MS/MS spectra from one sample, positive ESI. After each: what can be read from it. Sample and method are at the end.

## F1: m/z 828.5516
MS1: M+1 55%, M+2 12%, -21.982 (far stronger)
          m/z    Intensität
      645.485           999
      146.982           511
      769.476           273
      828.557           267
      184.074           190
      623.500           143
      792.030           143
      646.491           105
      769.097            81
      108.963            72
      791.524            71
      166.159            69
Ion C46H80NNaO8P+, likely [M+Na]+ of C46H80NO8P; structure open. Likely class: Glycerophospholipids. Estimated probability 0.95. It comes off at 10.0 min. CE 30.
Fragment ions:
828.557: C46H80NNaO8P+ precursor
769.476: C43H71NaO8P+
166.159: C11H20N+
146.982: C2H5NaO4P+

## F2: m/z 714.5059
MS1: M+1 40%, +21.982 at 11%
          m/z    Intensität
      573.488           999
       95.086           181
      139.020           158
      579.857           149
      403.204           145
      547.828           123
Level 3: PE 34:3 | C39H72NO8P | [M+H]+. It comes off at 10.0 min. CE 30.
Fragment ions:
573.488: C37H65O4+
95.086: C7H11+

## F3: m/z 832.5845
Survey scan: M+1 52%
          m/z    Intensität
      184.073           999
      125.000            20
Ion C48H83NO8P+, likely [M+H]+ of C48H82NO8P; structure open. Likely class: Glycerophospholipids. Estimated probability 0.99. It comes off at 10.0 min. CE 30.
Fragment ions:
184.073: C5H15NO4P+

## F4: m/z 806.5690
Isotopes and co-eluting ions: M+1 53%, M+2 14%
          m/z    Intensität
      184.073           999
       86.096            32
Lipid PC 38:6 (C46H80NO8P, [M+H]+); chains and positions are not fixed. Estimated probability 0.96. It comes off at 10.0 min. CE 30.
Fragment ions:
184.073: C5H15NO4P+

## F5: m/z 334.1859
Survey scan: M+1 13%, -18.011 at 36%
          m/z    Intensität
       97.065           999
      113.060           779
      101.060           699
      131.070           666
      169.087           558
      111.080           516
Ion formula C15H28NO7+; adduct and structure open. Estimated probability 0.97. It comes off at 10.0 min. CE 30.
Fragment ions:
169.087: C9H13O3+
131.070: C6H11O3+
113.060: C6H9O2+
111.080: C7H11O+
101.060: C5H9O2+
97.065: C6H9O+

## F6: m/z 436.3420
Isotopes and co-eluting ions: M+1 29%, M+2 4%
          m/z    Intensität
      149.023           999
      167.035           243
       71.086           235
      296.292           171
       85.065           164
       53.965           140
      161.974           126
Ion C26H46NO4+, likely [M+NH4]+ of C26H42O4; structure open. Likely class: Benzene and substituted derivatives. Estimated probability 0.90. It comes off at 10.0 min. CE 30.
Fragment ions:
149.023: C8H5O3+
85.065: C5H9O+
71.086: C5H11+
Chance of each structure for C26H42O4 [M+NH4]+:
Dinonyl phthalate, CCCCCCCCCOC(=O)c1ccccc1C(=O)OCCCCCCCCC: 11%
Octyl decyl phthalate, CCCCCCCCCCOC(=O)c1ccccc1C(=O)OCCCCCCCC: 5%
1-O-heptyl 2-O-undecyl benzene-1,2-dicarboxylate, CCCCCCCCCCCOC(=O)c1ccccc1C(=O)OCCCCCCC: 4%
bis(2-ethylheptyl) benzene-1,2-dicarboxylate, CCCCCC(CC)COC(=O)c1ccccc1C(=O)OCC(CC)CCCCC: 3%
none of these: 77%

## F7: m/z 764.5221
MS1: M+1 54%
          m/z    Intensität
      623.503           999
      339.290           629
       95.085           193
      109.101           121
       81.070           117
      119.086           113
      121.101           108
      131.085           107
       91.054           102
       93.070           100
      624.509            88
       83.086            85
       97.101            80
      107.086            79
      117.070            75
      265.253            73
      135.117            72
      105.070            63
Fragments are those of a phosphatidylethanolamine. Mass fits PE 38:6, C43H74NO8P, as [M+H]+. Only the total of carbons and double bonds is known. It comes off at 10.0 min. CE 30.
Fragment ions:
623.503: C41H67O4+
339.290: C21H39O3+
135.117: C10H15+
131.085: C10H11+
121.101: C9H13+
119.086: C9H11+
117.070: C9H9+
109.101: C8H13+
107.086: C8H11+
105.070: C8H9+
97.101: C7H13+
95.085: C7H11+
93.070: C7H9+
91.054: C7H7+
83.086: C6H11+
81.070: C6H9+

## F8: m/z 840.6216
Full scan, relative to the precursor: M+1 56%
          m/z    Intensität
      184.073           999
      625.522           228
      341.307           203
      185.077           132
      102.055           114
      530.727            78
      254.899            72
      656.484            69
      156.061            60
No confident match or formula. It comes off at 10.0 min. CE 30.

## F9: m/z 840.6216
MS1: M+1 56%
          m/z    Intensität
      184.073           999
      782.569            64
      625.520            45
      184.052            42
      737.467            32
Not annotated. It comes off at 10.1 min. CE 30.

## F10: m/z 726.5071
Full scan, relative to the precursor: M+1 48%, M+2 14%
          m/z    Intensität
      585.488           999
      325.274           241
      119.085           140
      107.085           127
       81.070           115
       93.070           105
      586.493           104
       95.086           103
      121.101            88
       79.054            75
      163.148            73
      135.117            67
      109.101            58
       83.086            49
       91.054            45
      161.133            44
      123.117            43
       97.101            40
Lipid: PE 35:4 (C40H72NO8P, [M+H]+). It comes off at 10.1 min. CE 30.
Fragment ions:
585.488: C38H65O4+
325.274: C20H37O3+
163.148: C12H19+
161.133: C12H17+
135.117: C10H15+
123.117: C9H15+
121.101: C9H13+
119.085: C9H11+
109.101: C8H13+
107.085: C8H11+
97.101: C7H13+
95.086: C7H11+
93.070: C7H9+
91.054: C7H7+
83.086: C6H11+
81.070: C6H9+
79.054: C6H7+

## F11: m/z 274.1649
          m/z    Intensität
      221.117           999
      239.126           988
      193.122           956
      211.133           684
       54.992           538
Ion formula C13H24NO5+; adduct and structure open. Estimated probability 0.98. It comes off at 10.1 min. CE 30.
Fragment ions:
221.117: C13H17O3+
211.133: C12H19O3+
193.122: C12H17O2+

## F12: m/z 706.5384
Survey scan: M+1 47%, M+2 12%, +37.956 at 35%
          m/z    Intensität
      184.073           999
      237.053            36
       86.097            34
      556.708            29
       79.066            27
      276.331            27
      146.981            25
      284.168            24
Lipid PC 30:0 (C38H76NO8P, [M+H]+); chains and positions are not fixed. Estimated probability 0.92. It comes off at 10.1 min. CE 30.
Fragment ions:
184.073: C5H15NO4P+

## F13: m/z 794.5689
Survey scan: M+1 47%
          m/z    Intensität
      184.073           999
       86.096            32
Ion C45H81NO8P+, likely [M+H]+ of C45H80NO8P; structure open. Likely class: Glycerophospholipids. Estimated probability 1.00. It comes off at 10.1 min. CE 30.
Fragment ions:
184.073: C5H15NO4P+

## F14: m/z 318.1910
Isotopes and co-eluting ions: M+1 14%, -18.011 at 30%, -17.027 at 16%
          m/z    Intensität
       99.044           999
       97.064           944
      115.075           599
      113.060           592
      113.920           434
Ion formula C15H28NO6+; adduct and structure open. Estimated probability 0.95. It comes off at 10.1 min. CE 30.
Fragment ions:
115.075: C6H11O2+
113.060: C6H9O2+
99.044: C5H7O2+
97.064: C6H9O+

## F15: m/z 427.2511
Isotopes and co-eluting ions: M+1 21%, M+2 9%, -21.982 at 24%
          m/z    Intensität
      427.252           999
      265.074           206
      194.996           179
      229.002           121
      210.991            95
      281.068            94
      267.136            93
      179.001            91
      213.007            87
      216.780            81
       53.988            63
Unknown. It comes off at 10.1 min. CE 30.

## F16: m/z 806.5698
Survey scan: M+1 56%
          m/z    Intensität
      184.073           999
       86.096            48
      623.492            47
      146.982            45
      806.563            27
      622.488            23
Ion C46H81NO8P+, likely [M+H]+ of C46H80NO8P; structure open. Likely class: Glycerophospholipids. Estimated probability 0.93. It comes off at 10.1 min. CE 30.
Fragment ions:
806.563: C46H81NO8P+ precursor
184.073: C5H15NO4P+
86.096: C5H12N+

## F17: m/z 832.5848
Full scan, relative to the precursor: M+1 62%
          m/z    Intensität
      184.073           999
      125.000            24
PC 40:7, C48H82NO8P, [M+H]+; phosphatidylcholine by its class-specific fragments. It comes off at 10.1 min. CE 30.
Fragment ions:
184.073: C5H15NO4P+

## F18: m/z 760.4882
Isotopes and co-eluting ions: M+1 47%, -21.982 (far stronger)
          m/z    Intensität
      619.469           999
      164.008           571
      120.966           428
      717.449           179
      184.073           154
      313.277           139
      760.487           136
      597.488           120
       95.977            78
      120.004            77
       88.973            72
Ion formula C41H72NNaO8P+; adduct and structure open. Likely class: Glycerophospholipids. Estimated probability 0.99. It comes off at 10.1 min. CE 30.
Fragment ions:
760.487: C41H72NNaO8P+ precursor
597.488: C39H65O4+
164.008: C2H8NNaO4P+

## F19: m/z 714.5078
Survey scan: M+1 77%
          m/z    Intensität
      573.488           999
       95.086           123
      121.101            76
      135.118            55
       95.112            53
[M+H]+ of PE 34:3, C39H72NO8P (rule-based lipid annotation). It comes off at 10.1 min. CE 30.
Fragment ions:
573.488: C37H65O4+
121.101: C9H13+
95.086: C7H11+

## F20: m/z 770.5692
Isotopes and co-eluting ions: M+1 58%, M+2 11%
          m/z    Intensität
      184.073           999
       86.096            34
Ion C43H81NO8P+, likely [M+H]+ of C43H80NO8P; structure open. Likely class: Glycerophospholipids. Estimated probability 0.98. It comes off at 10.1 min. CE 30.
Fragment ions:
184.073: C5H15NO4P+

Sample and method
Source: Caenorhabditis elegans
Mass spectrometer: Thermo Orbitrap ID-X Tribrid
Genotype: osm-8(dr170) mutant
Method: positive mode lipidomics, C18
Material: whole worms (day 1 adults)
Medium: NGM plates with OP50, 51 mM NaCl
Time: day 1 adult
Sample: sample source: C.Elegans tissue
Data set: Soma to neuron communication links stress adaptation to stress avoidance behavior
